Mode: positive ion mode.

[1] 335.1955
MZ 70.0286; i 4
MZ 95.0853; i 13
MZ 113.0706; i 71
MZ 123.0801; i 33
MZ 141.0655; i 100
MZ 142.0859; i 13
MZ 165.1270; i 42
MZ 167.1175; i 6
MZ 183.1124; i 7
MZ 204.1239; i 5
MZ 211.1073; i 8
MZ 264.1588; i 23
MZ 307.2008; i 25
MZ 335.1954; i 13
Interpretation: The ion is C18H27N2O4+. Class: Carboxylic acids and derivatives. Confidence 0.93. Retention 191 s.
Assigned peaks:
- 335.1954 C18H27N2O4+ (precursor)
- 307.2008 C17H27N2O3+ (CO lost)
- 264.1588 C15H22NO3+ (C3H5NO lost)
- 211.1073 C10H15N2O3+
- 183.1124 C9H15N2O2+
- 167.1175 C9H15N2O+
- 165.1270 C11H17O+
- 142.0859 C7H12NO2+
- 141.0655 C6H9N2O2+
- 123.0801 C8H11O+
- 113.0706 C5H9N2O+
- 95.0853 C7H11+
- 70.0286 C3H4NO+

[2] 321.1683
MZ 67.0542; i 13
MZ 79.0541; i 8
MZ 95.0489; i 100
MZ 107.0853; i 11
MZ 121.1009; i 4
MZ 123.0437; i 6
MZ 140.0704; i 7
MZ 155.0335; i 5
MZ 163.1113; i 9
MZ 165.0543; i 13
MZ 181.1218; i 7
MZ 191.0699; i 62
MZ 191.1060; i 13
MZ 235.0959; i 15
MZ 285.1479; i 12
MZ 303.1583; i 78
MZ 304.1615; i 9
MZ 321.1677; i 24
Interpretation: Likely formula C18H24O5 ([M+H]+, ion C18H25O5+). Confidence 0.92. Retention 206 s.
Assigned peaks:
- 321.1677 C18H25O5+ (precursor)
- 303.1583 C18H23O4+ (H2O lost)
- 285.1479 C18H21O3+ (2 H2O lost)
- 235.0959 C13H15O4+ (C5H10O lost)
- 191.1060 C12H15O2+
- 191.0699 C11H11O3+
- 181.1218 C11H17O2+
- 165.0543 C9H9O3+
- 163.1113 C11H15O+
- 155.0335 C7H7O4+
- 123.0437 C7H7O2+
- 121.1009 C9H13+
- 107.0853 C8H11+
- 95.0489 C6H7O+
- 79.0541 C6H7+
- 67.0542 C5H7+

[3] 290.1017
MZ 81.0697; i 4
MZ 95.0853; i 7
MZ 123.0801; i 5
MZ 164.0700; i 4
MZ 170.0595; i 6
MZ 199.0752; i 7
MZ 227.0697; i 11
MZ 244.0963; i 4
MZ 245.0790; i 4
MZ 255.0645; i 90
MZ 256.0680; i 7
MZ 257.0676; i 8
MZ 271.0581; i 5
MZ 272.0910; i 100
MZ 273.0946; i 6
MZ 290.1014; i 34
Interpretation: The ion is C15H16NO5+. Confidence 1.00. Retention 195 s.
Assigned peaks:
- 290.1014 C15H16NO5+ (precursor)
- 272.0910 C15H14NO4+ (H2O lost)
- 255.0645 C15H11O4+ (H2O + NH3 lost)
- 244.0963 C14H14NO3+ (CH2O2 lost)
- 227.0697 C14H11O3+ (CH5NO2 lost)
- 199.0752 C13H11O2+ (C2H5NO3 lost)
- 170.0595 C11H8NO+
- 164.0700 C9H10NO2+
- 123.0801 C8H11O+
- 95.0853 C7H11+
- 81.0697 C6H9+

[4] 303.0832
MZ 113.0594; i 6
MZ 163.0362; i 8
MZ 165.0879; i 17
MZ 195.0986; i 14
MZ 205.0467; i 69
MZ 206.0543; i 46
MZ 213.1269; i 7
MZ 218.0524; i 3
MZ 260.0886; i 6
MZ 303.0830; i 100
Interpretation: Likely formula C14H16O6 ([M+Na]+, ion C14H16NaO6+). Confidence 0.97. Retention 192 s.
Possible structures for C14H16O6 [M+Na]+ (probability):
- COc1cc(C(C)(O)C2OC(=O)C=C2C)oc(=O)c1C (in silico), p=0.14
- COC1=CC(=O)OC2(C)C1C1C(OC)=CC(=O)OC12C, p=0.04
- other, p=0.82
Assigned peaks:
- 303.0830 C14H16NaO6+ (precursor)
- 206.0543 C9H11NaO4+•
- 205.0467 C9H10NaO4+ (C5H6O2 lost)
- 163.0362 C7H8NaO3+
- 113.0594 C6H9O2+

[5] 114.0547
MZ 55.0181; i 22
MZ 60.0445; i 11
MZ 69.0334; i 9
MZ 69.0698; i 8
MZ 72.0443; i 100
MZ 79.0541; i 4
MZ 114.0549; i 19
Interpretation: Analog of 5,6-Dihydrouracil (O=C1CCNC(=O)N1); mass difference -0.9952, +CH -N. (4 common, 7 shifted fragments) So [M+H]+ of C5H7NO2. The formula is firmer than the structure. Retention 204 s.
Assigned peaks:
- 114.0549 C5H8NO2+ (precursor)
- 72.0443 C3H6NO+ (C2H2O lost)
- 69.0334 C4H5O+ (CH3NO lost)
- 60.0445 C2H6NO+ (C3H2O lost)
- 55.0181 C3H3O+ (C2H5NO lost)

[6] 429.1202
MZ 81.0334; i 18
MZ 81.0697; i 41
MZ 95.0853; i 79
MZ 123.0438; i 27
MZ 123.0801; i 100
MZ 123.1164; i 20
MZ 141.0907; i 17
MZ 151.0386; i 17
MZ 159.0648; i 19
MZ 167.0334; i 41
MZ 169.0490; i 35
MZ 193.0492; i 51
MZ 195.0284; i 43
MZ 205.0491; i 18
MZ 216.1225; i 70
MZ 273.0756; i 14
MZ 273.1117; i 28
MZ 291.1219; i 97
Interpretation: Likely formula C19H24O9S ([M+H]+, ion C19H25O9S+). Class: Macrolides and analogues. Confidence 0.95. Retention 197 s.
Assigned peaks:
- 291.1219 C16H19O5+
- 273.1117 C16H17O4+
- 273.0756 C15H13O5+
- 205.0491 C11H9O4+
- 195.0284 C9H7O5+
- 193.0492 C10H9O4+
- 169.0490 C8H9O4+
- 167.0334 C8H7O4+
- 159.0648 C7H11O4+
- 151.0386 C8H7O3+
- 141.0907 C8H13O2+
- 123.1164 C9H15+
- 123.0801 C8H11O+
- 123.0438 C7H7O2+
- 95.0853 C7H11+
- 81.0697 C6H9+
- 81.0334 C5H5O+

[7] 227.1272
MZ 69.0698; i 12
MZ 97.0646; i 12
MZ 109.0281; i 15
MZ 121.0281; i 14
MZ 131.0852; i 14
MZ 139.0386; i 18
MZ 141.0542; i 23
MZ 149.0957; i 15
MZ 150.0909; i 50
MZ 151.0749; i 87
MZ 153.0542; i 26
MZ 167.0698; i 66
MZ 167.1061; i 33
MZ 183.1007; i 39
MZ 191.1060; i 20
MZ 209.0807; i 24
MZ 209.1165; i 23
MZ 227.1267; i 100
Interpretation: Likely formula C12H18O4 ([M+H]+, ion C12H19O4+). Confidence 0.98. Retention 191 s.
Assigned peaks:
- 227.1267 C12H19O4+ (precursor)
- 209.1165 C12H17O3+ (H2O lost)
- 191.1060 C12H15O2+ (2 H2O lost)
- 183.1007 C10H15O3+ (C2H4O lost)
- 167.1061 C10H15O2+ (C2H4O2 lost)
- 167.0698 C9H11O3+ (C3H8O lost)
- 153.0542 C8H9O3+ (C4H10O lost)
- 151.0749 C9H11O2+ (C3H8O2 lost)
- 149.0957 C10H13O+ (C2H6O3 lost)
- 141.0542 C7H9O3+ (C5H10O lost)
- 139.0386 C7H7O3+ (C5H12O lost)
- 131.0852 C10H11+ (C2H8O4 lost)
- 121.0281 C7H5O2+
- 109.0281 C6H5O2+
- 97.0646 C6H9O+
- 69.0698 C5H9+

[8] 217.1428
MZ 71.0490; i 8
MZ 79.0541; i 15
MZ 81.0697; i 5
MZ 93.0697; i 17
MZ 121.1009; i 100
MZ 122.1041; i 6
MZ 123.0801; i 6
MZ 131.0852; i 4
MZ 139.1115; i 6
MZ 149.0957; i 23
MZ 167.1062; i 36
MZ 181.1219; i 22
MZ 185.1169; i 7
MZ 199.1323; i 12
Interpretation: Likely formula C11H20O4 ([M+H]+, ion C11H21O4+). Confidence 0.97. Retention 203 s.
Assigned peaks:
- 199.1323 C11H19O3+ (H2O lost)
- 185.1169 C10H17O3+ (CH4O lost)
- 181.1219 C11H17O2+ (2 H2O lost)
- 167.1062 C10H15O2+ (CH6O2 lost)
- 149.0957 C10H13O+ (CH8O3 lost)
- 139.1115 C9H15O+ (C2H6O3 lost)
- 131.0852 C10H11+ (CH10O4 lost)
- 123.0801 C8H11O+ (C3H10O3 lost)
- 121.1009 C9H13+ (C2H8O4 lost)
- 93.0697 C7H9+
- 81.0697 C6H9+
- 79.0541 C6H7+
- 71.0490 C4H7O+

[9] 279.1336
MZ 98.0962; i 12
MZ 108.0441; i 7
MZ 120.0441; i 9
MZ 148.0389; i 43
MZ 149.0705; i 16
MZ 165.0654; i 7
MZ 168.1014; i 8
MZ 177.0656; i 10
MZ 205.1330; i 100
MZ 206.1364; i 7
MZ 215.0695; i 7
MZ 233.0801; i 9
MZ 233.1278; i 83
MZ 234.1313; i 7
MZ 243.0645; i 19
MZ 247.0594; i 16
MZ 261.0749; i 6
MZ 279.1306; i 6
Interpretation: Ion formula probably C14H19N2O4+. Confidence 0.69. Retention 194 s.
Assigned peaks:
- 279.1306 C14H19N2O4+ (precursor)
- 233.1278 C13H17N2O2+ (CH2O2 lost)
- 233.0801 C13H13O4+ (CH6N2 lost)
- 215.0695 C13H11O3+ (CH8N2O lost)
- 205.1330 C12H17N2O+ (C2H2O3 lost)
- 177.0656 C9H9N2O2+
- 168.1014 C9H14NO2+
- 165.0654 C8H9N2O2+
- 149.0705 C8H9N2O+
- 148.0389 C8H6NO2+
- 120.0441 C7H6NO+
- 108.0441 C6H6NO+
- 98.0962 C6H12N+

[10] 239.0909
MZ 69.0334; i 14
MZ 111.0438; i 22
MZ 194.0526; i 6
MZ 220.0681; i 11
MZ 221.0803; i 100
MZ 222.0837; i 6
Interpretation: Likely formula C12H14O5 ([M+H]+, ion C12H15O5+). Confidence 0.93. Retention 204 s.
Possible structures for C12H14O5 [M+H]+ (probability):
- Radicinol, CC=Cc1cc2c(c(=O)o1)C(O)C(O)C(C)O2, p=0.20
- CC=Cc1cc2c(c(=O)o1)C(O)C(C(C)O)O2, p=0.13
- other, p=0.67
Assigned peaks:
- 221.0803 C12H13O4+ (H2O lost)
- 111.0438 C6H7O2+
- 69.0334 C4H5O+

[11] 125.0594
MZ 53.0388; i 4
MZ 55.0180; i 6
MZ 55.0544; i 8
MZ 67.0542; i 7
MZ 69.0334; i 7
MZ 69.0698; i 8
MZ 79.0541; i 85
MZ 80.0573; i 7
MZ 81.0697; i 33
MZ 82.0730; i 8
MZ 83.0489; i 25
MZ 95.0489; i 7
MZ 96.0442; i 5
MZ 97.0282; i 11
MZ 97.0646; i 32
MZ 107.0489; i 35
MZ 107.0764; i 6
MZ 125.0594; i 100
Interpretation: The ion is C7H9O2+. Confidence 1.00. Retention 195 s.
Assigned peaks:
- 125.0594 C7H9O2+ (precursor)
- 107.0489 C7H7O+ (H2O lost)
- 97.0646 C6H9O+ (CO lost)
- 97.0282 C5H5O2+ (C2H4 lost)
- 95.0489 C6H7O+ (CH2O lost)
- 83.0489 C5H7O+ (C2H2O lost)
- 81.0697 C6H9+ (CO2 lost)
- 79.0541 C6H7+ (CH2O2 lost)
- 69.0698 C5H9+ (C2O2 lost)
- 69.0334 C4H5O+ (C3H4O lost)
- 67.0542 C5H7+ (C2H2O2 lost)
- 55.0544 C4H7+ (C3H2O2 lost)
- 55.0180 C3H3O+ (C4H6O lost)
- 53.0388 C4H5+ (C3H4O2 lost)

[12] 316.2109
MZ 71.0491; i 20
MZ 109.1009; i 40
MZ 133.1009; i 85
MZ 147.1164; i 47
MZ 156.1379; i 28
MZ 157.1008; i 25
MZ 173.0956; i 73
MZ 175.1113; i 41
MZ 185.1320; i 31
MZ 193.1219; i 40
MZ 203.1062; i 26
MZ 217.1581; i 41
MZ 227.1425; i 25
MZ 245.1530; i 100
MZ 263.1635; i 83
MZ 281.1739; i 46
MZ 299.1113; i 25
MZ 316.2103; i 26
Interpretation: The ion is C16H30NO5+. Confidence 0.98. Retention 192 s.
Assigned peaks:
- 316.2103 C16H30NO5+ (precursor)
- 281.1739 C16H25O4+ (H2O + NH3 lost)
- 263.1635 C16H23O3+ (2 H2O + NH3 lost)
- 245.1530 C16H21O2+ (H9NO3 lost)
- 227.1425 C16H19O+ (H11NO4 lost)
- 217.1581 C15H21O+ (CH9NO4 lost)
- 203.1062 C13H15O2+
- 185.1320 C14H17+
- 173.0956 C12H13O+
- 157.1008 C12H13+
- 156.1379 C9H18NO+
- 147.1164 C11H15+
- 133.1009 C10H13+
- 109.1009 C8H13+
- 71.0491 C4H7O+

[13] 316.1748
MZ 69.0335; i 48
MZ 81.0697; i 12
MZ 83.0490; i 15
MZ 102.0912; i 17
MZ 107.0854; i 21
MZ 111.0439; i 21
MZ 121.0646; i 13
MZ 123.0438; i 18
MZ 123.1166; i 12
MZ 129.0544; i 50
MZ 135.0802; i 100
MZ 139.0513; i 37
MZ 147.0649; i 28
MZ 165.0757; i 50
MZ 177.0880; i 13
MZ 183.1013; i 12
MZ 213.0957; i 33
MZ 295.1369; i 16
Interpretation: Likely formula C15H22O6 ([M+NH4]+, ion C15H26NO6+). Confidence 0.94. Retention 201 s.
Assigned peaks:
- 183.1013 C10H15O3+
- 165.0757 C6H13O5+
- 147.0649 C6H11O4+
- 135.0802 C9H11O+
- 129.0544 C6H9O3+
- 123.1166 C9H15+
- 123.0438 C7H7O2+
- 121.0646 C8H9O+
- 111.0439 C6H7O2+
- 107.0854 C8H11+
- 83.0490 C5H7O+
- 81.0697 C6H9+
- 69.0335 C4H5O+

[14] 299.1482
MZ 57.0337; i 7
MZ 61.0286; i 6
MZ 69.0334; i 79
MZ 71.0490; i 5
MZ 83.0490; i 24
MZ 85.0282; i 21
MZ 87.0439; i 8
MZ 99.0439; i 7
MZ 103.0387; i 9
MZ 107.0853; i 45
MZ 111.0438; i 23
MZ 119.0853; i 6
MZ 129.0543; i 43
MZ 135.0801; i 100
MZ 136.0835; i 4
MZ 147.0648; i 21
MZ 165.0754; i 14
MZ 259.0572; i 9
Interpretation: Likely formula C15H22O6 ([M+H]+, ion C15H23O6+). Confidence 0.98. Retention 200 s.
Possible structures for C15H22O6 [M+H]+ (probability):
- Cc1ccc(C2OCC(O)C(C(O)C(O)CO)O2)cc1C, p=0.14
- Cc1ccc(C2OC(CO)C(O)C(C(O)CO)O2)cc1C, p=0.11
- Cc1ccc(C2OCC(O)C(C(O)C(O)CO)O2)c(C)c1, p=0.05
- other, p=0.70
Assigned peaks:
- 165.0754 C6H13O5+
- 147.0648 C6H11O4+
- 135.0801 C9H11O+
- 129.0543 C6H9O3+
- 119.0853 C9H11+
- 111.0438 C6H7O2+
- 107.0853 C8H11+
- 103.0387 C4H7O3+
- 99.0439 C5H7O2+
- 87.0439 C4H7O2+
- 85.0282 C4H5O2+
- 83.0490 C5H7O+
- 71.0490 C4H7O+
- 69.0334 C4H5O+
- 61.0286 C2H5O2+
- 57.0337 C3H5O+

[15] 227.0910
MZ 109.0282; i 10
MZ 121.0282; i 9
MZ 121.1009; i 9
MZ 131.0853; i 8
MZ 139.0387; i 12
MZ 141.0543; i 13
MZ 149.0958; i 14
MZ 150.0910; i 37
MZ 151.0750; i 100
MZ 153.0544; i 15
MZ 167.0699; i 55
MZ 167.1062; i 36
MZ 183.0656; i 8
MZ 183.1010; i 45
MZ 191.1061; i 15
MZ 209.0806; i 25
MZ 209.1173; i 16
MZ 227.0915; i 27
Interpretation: Likely formula C11H14O5 ([M+H]+, ion C11H15O5+). Confidence 0.95. Retention 192 s.
Possible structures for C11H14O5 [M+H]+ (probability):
- COC1=CC(=O)OC2(C)OCC(C)C(O)=C12, p=0.08
- Sarracenin, COC(=O)C1=COC2OC3CC1C2C(C)O3, p=0.03
- COC(=O)C1=COC2OC3OC(C)CC2C13, p=0.03
- other, p=0.86
Assigned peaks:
- 227.0915 C11H15O5+ (precursor)
- 209.0806 C11H13O4+ (H2O lost)
- 183.1010 C10H15O3+ (CO2 lost)
- 183.0656 C9H11O4+ (C2H4O lost)
- 167.0699 C9H11O3+ (C2H4O2 lost)
- 153.0544 C8H9O3+ (C3H6O2 lost)
- 151.0750 C9H11O2+ (C2H4O3 lost)
- 149.0958 C10H13O+ (CH2O4 lost)
- 141.0543 C7H9O3+ (C4H6O2 lost)
- 139.0387 C7H7O3+ (C4H8O2 lost)
- 131.0853 C10H11+ (CH4O5 lost)
- 121.1009 C9H13+
- 121.0282 C7H5O2+
- 109.0282 C6H5O2+

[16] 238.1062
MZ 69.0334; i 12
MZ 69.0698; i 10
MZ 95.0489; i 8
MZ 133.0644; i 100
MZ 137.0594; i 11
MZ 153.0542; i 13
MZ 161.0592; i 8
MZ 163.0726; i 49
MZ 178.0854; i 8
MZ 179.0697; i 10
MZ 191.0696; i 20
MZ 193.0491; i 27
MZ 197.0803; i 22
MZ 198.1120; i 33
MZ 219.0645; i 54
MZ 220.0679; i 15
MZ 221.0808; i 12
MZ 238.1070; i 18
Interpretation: The ion is C12H16NO4+. Confidence 0.99. Retention 196 s.
Assigned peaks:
- 238.1070 C12H16NO4+ (precursor)
- 221.0808 C12H13O4+ (NH3 lost)
- 197.0803 C10H13O4+ (C2H3N lost)
- 193.0491 C10H9O4+ (C2H7N lost)
- 191.0696 C11H11O3+ (CH5NO lost)
- 179.0697 C10H11O3+ (C2H5NO lost)
- 178.0854 C10H12NO2+ (C2H4O2 lost)
- 161.0592 C10H9O2+ (C2H7NO2 lost)
- 153.0542 C8H9O3+ (C4H7NO lost)
- 137.0594 C8H9O2+
- 133.0644 C9H9O+
- 95.0489 C6H7O+
- 69.0698 C5H9+
- 69.0334 C4H5O+

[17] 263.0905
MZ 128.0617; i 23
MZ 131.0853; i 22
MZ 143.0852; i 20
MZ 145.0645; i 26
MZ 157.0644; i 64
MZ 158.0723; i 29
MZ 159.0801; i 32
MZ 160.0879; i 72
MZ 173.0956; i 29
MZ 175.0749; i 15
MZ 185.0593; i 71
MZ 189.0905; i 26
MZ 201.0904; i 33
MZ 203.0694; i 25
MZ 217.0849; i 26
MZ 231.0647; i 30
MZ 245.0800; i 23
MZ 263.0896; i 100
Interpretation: The ion is C14H15O5+. Confidence 0.99. Retention 200 s.
Possible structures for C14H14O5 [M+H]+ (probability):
- COc1cc(C)c2c(c1)C1OC(=O)CC1(C)OC2=O, p=0.06
- COC(=O)C12CC(=O)OC1c1cc(OC)ccc1C2, p=0.05
- CC=C1C(=O)OC23C=CC4C(OC)=COC(OC12)C43 (in silico), p=0.05
- COC(=O)C1=CC2C=C(C)C1C1(CCC(=O)O1)C2=O, p=0.03
- other, p=0.81
Assigned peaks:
- 263.0896 C14H15O5+ (precursor)
- 245.0800 C14H13O4+ (H2O lost)
- 231.0647 C13H11O4+ (CH4O lost)
- 217.0849 C13H13O3+ (CH2O2 lost)
- 203.0694 C12H11O3+ (C2H4O2 lost)
- 201.0904 C13H13O2+ (CH2O3 lost)
- 189.0905 C12H13O2+ (C2H2O3 lost)
- 185.0593 C12H9O2+ (C2H6O3 lost)
- 175.0749 C11H11O2+ (C3H4O3 lost)
- 173.0956 C12H13O+ (C2H2O4 lost)
- 160.0879 C11H12O+•
- 159.0801 C11H11O+
- 158.0723 C11H10O+•
- 157.0644 C11H9O+
- 145.0645 C10H9O+
- 143.0852 C11H11+
- 131.0853 C10H11+
- 128.0617 C10H8+•

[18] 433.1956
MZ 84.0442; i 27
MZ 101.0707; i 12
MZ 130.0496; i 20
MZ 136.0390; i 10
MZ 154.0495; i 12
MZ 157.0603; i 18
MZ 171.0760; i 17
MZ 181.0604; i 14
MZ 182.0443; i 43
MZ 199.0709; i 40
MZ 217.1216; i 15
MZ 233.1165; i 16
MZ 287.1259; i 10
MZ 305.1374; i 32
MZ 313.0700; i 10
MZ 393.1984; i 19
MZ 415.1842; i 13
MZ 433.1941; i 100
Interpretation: Likely formula C22H28N2O7 ([M+H]+, ion C22H29N2O7+). Class: Carboxylic acids and derivatives. Confidence 0.78. Retention 194 s.
Assigned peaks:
- 433.1941 C22H29N2O7+ (precursor)
- 415.1842 C22H27N2O6+ (H2O lost)
- 305.1374 C17H21O5+
- 233.1165 C14H17O3+
- 217.1216 C14H17O2+
- 199.0709 C8H11N2O4+
- 182.0443 C8H8NO4+
- 181.0604 C8H9N2O3+
- 171.0760 C7H11N2O3+
- 157.0603 C6H9N2O3+
- 154.0495 C7H8NO3+
- 136.0390 C7H6NO2+
- 130.0496 C5H8NO3+
- 101.0707 C4H9N2O+
- 84.0442 C4H6NO+

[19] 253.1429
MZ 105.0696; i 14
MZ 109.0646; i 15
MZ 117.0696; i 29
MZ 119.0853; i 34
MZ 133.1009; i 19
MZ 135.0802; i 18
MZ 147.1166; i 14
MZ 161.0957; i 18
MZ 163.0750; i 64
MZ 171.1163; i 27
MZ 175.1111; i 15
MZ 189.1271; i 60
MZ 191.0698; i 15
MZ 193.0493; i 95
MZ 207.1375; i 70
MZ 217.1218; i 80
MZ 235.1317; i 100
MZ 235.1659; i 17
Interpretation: Likely formula C14H20O4 ([M+H]+, ion C14H21O4+). Confidence 0.95. Retention 208 s.
Assigned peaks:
- 235.1317 C14H19O3+ (H2O lost)
- 217.1218 C14H17O2+ (2 H2O lost)
- 207.1375 C13H19O2+ (CH2O2 lost)
- 191.0698 C11H11O3+ (C3H10O lost)
- 189.1271 C13H17O+ (CH2O2 + H2O lost)
- 175.1111 C12H15O+ (C2H6O3 lost)
- 171.1163 C13H15+ (CH6O4 lost)
- 163.0750 C10H11O2+ (C4H10O2 lost)
- 161.0957 C11H13O+ (C3H8O3 lost)
- 147.1166 C11H15+
- 135.0802 C9H11O+
- 133.1009 C10H13+
- 119.0853 C9H11+
- 117.0696 C9H9+
- 109.0646 C7H9O+
- 105.0696 C8H9+

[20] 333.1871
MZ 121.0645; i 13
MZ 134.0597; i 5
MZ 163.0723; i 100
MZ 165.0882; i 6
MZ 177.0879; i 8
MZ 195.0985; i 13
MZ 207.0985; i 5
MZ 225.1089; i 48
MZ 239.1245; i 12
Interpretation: Likely formula C12H24N6O5 ([M+H]+, ion C12H25N6O5+). Confidence 0.97. Retention 199 s.
Possible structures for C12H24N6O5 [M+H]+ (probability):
- COCN(COC)c1nc(NCO)nc(N(COC)COC)n1, p=0.47
- COCNc1nc(N(CO)COC)nc(N(COC)COC)n1, p=0.30
- other, p=0.23
Assigned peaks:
- 239.1245 C9H15N6O2+ (C3H10O3 lost)
- 177.0879 C7H9N6+
- 165.0882 C6H9N6+
- 163.0723 C6H7N6+
- 134.0597 C8H8NO+
- 121.0645 C8H9O+

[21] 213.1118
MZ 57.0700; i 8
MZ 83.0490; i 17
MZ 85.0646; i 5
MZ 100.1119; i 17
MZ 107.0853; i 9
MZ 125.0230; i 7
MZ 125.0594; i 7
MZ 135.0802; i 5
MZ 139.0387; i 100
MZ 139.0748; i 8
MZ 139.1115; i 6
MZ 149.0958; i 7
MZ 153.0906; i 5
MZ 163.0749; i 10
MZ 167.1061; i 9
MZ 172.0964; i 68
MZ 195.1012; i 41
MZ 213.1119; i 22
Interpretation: Likely formula C11H16O4 ([M+H]+, ion C11H17O4+). Confidence 1.00. Retention 202 s.
Assigned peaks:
- 213.1119 C11H17O4+ (precursor)
- 195.1012 C11H15O3+ (H2O lost)
- 167.1061 C10H15O2+ (CH2O2 lost)
- 163.0749 C10H11O2+ (CH6O2 lost)
- 153.0906 C9H13O2+ (C2H4O2 lost)
- 149.0958 C10H13O+ (CH2O2 + H2O lost)
- 139.1115 C9H15O+ (C2H2O3 lost)
- 139.0748 C8H11O2+ (C3H6O2 lost)
- 139.0387 C7H7O3+ (C4H10O lost)
- 135.0802 C9H11O+ (C2H6O3 lost)
- 125.0594 C7H9O2+ (C4H8O2 lost)
- 125.0230 C6H5O3+ (C5H12O lost)
- 107.0853 C8H11+
- 85.0646 C5H9O+
- 83.0490 C5H7O+
- 57.0700 C4H9+

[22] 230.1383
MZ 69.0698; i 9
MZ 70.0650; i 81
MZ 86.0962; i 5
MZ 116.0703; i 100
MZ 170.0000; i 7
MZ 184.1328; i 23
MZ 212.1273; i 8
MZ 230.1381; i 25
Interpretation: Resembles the [M+H]+ spectrum of 3-hydroxydecanoyl proline (CCCCCCCC(O)CC(=O)N1CCCC1C(=O)O, m/z 286.2013); the precursor differs by -C4H8. (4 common, 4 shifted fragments) Likely C11H19NO4, observed as [M+H]+. Probably C4H8 fewer (shorter chain); the site is not known. The scaffold is a hypothesis. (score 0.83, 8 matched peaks). Retention 193 s.
Assigned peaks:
- 230.1381 C11H20NO4+ (precursor)
- 212.1273 C11H18NO3+ (H2O lost)
- 184.1328 C10H18NO2+ (CH2O2 lost)
- 116.0703 C5H10NO2+
- 70.0650 C4H8N+
- 69.0698 C5H9+

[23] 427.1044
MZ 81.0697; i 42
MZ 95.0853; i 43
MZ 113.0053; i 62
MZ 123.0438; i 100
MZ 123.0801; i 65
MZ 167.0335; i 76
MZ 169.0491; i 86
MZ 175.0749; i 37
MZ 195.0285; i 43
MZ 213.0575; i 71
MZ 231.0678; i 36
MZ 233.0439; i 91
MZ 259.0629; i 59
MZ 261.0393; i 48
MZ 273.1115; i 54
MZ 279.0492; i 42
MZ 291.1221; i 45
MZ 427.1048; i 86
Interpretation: The ion is C19H23O9S+. Confidence 0.99. Retention 202 s.
Assigned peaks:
- 427.1048 C19H23O9S+ (precursor)
- 291.1221 C16H19O5+
- 279.0492 C13H11O7+
- 273.1115 C16H17O4+
- 261.0393 C13H9O6+
- 259.0629 C11H15O5S+
- 233.0439 C12H9O5+
- 231.0678 C10H15O4S+
- 213.0575 C10H13O3S+
- 195.0285 C9H7O5+
- 175.0749 C11H11O2+
- 169.0491 C8H9O4+
- 167.0335 C8H7O4+
- 123.0801 C8H11O+
- 123.0438 C7H7O2+
- 113.0053 C5H5OS+
- 95.0853 C7H11+
- 81.0697 C6H9+

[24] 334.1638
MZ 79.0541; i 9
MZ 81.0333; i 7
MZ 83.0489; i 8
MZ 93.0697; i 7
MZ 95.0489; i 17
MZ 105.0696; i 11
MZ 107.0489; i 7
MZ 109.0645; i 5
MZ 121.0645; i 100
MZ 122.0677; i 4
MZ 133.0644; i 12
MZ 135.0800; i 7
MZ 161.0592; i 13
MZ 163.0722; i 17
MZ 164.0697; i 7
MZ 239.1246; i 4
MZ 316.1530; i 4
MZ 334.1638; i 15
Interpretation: The ion is C18H24NO5+. Confidence 1.00. Retention 197 s.
Assigned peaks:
- 334.1638 C18H24NO5+ (precursor)
- 316.1530 C18H22NO4+ (H2O lost)
- 164.0697 C9H10NO2+
- 161.0592 C10H9O2+
- 135.0800 C9H11O+
- 133.0644 C9H9O+
- 121.0645 C8H9O+
- 109.0645 C7H9O+
- 107.0489 C7H7O+
- 105.0696 C8H9+
- 95.0489 C6H7O+
- 93.0697 C7H9+
- 83.0489 C5H7O+
- 81.0333 C5H5O+
- 79.0541 C6H7+

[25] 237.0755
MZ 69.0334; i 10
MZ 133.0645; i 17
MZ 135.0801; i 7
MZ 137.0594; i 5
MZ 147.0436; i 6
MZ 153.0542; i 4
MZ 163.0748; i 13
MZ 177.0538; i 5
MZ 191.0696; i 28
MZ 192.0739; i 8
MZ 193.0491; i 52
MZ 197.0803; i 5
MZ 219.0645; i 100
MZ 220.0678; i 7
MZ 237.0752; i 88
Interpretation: The ion is C12H13O5+. Class: Organooxygen compounds. Confidence 1.00. Retention 197 s.
Assigned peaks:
- 237.0752 C12H13O5+ (precursor)
- 219.0645 C12H11O4+ (H2O lost)
- 193.0491 C10H9O4+ (C2H4O lost)
- 191.0696 C11H11O3+ (CH2O2 lost)
- 177.0538 C10H9O3+ (C2H4O2 lost)
- 163.0748 C10H11O2+ (C2H2O3 lost)
- 153.0542 C8H9O3+ (C4H4O2 lost)
- 147.0436 C9H7O2+ (C3H6O3 lost)
- 137.0594 C8H9O2+
- 135.0801 C9H11O+
- 133.0645 C9H9O+
- 69.0334 C4H5O+

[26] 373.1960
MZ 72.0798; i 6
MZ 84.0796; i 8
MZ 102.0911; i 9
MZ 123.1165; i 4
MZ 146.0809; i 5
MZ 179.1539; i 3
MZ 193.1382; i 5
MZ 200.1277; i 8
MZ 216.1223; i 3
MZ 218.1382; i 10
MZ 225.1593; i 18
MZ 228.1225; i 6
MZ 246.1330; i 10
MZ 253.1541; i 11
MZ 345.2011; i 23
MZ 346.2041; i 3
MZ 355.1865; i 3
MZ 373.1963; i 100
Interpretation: The ion is C17H29N2O7+. Confidence 0.93. Retention 207 s.
Assigned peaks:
- 373.1963 C17H29N2O7+ (precursor)
- 355.1865 C17H27N2O6+ (H2O lost)
- 345.2011 C16H29N2O6+ (CO lost)
- 253.1541 C13H21N2O3+
- 246.1330 C11H20NO5+
- 228.1225 C11H18NO4+
- 225.1593 C12H21N2O2+
- 218.1382 C10H20NO4+
- 216.1223 C10H18NO4+
- 200.1277 C10H18NO3+
- 179.1539 C11H19N2+
- 146.0809 C6H12NO3+
- 123.1165 C9H15+
- 102.0911 C5H12NO+
- 84.0796 C5H10N+
- 72.0798 C4H10N+

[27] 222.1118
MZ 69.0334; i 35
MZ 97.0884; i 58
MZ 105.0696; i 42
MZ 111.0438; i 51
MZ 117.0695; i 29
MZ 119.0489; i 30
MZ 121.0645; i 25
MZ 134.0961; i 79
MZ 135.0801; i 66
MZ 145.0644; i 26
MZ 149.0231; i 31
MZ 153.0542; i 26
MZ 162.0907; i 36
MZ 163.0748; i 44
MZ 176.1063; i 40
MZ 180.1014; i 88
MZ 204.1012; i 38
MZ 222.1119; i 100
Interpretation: The ion is C12H16NO3+. Confidence 0.98. Retention 199 s.
Assigned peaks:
- 222.1119 C12H16NO3+ (precursor)
- 204.1012 C12H14NO2+ (H2O lost)
- 180.1014 C10H14NO2+ (C2H2O lost)
- 176.1063 C11H14NO+ (CH2O2 lost)
- 163.0748 C10H11O2+ (C2H5NO lost)
- 162.0907 C10H12NO+ (C2H4O2 lost)
- 153.0542 C8H9O3+ (C4H7N lost)
- 149.0231 C8H5O3+ (C4H11N lost)
- 145.0644 C10H9O+ (C2H7NO2 lost)
- 135.0801 C9H11O+ (C3H5NO2 lost)
- 134.0961 C9H12N+ (C3H4O3 lost)
- 121.0645 C8H9O+
- 119.0489 C8H7O+
- 117.0695 C9H9+
- 111.0438 C6H7O2+
- 105.0696 C8H9+
- 69.0334 C4H5O+

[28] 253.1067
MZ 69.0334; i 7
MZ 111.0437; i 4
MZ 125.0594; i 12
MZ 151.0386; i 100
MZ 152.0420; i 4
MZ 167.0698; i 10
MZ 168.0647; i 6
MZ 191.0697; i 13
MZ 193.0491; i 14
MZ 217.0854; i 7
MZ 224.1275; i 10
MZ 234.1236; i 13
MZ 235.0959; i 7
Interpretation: Likely formula C13H16O5 ([M+H]+, ion C13H17O5+). Class: Organooxygen compounds. Confidence 0.98. Retention 193 s.
Assigned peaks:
- 235.0959 C13H15O4+ (H2O lost)
- 217.0854 C13H13O3+ (2 H2O lost)
- 193.0491 C10H9O4+ (C3H8O lost)
- 191.0697 C11H11O3+ (C2H6O2 lost)
- 167.0698 C9H11O3+ (C4H6O2 lost)
- 151.0386 C8H7O3+
- 125.0594 C7H9O2+
- 111.0437 C6H7O2+
- 69.0334 C4H5O+

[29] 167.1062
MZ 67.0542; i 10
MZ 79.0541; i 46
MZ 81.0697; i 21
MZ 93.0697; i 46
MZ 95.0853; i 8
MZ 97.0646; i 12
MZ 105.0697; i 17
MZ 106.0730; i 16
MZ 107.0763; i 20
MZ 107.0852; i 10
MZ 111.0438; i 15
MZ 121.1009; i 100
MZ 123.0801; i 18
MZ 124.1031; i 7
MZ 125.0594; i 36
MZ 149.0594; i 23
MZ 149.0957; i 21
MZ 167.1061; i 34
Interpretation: The ion is C10H15O2+. Confidence 1.00. Retention 194 s.
Assigned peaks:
- 167.1061 C10H15O2+ (precursor)
- 149.0957 C10H13O+ (H2O lost)
- 125.0594 C7H9O2+ (C3H6 lost)
- 123.0801 C8H11O+ (C2H4O lost)
- 121.1009 C9H13+ (CH2O2 lost)
- 111.0438 C6H7O2+ (C4H8 lost)
- 107.0852 C8H11+ (C2H4O2 lost)
- 105.0697 C8H9+ (C2H6O2 lost)
- 97.0646 C6H9O+ (C4H6O lost)
- 95.0853 C7H11+ (C3H4O2 lost)
- 93.0697 C7H9+ (C3H6O2 lost)
- 81.0697 C6H9+ (C4H6O2 lost)
- 79.0541 C6H7+ (C4H8O2 lost)
- 67.0542 C5H7+

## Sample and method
MS platform: Q Exactive
Study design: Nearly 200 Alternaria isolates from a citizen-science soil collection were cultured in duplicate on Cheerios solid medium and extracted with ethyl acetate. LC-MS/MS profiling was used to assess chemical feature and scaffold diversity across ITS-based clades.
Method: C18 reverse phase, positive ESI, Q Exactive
Run type: pooled QC
Data set: Chemical and Genetic Fungal Diversity
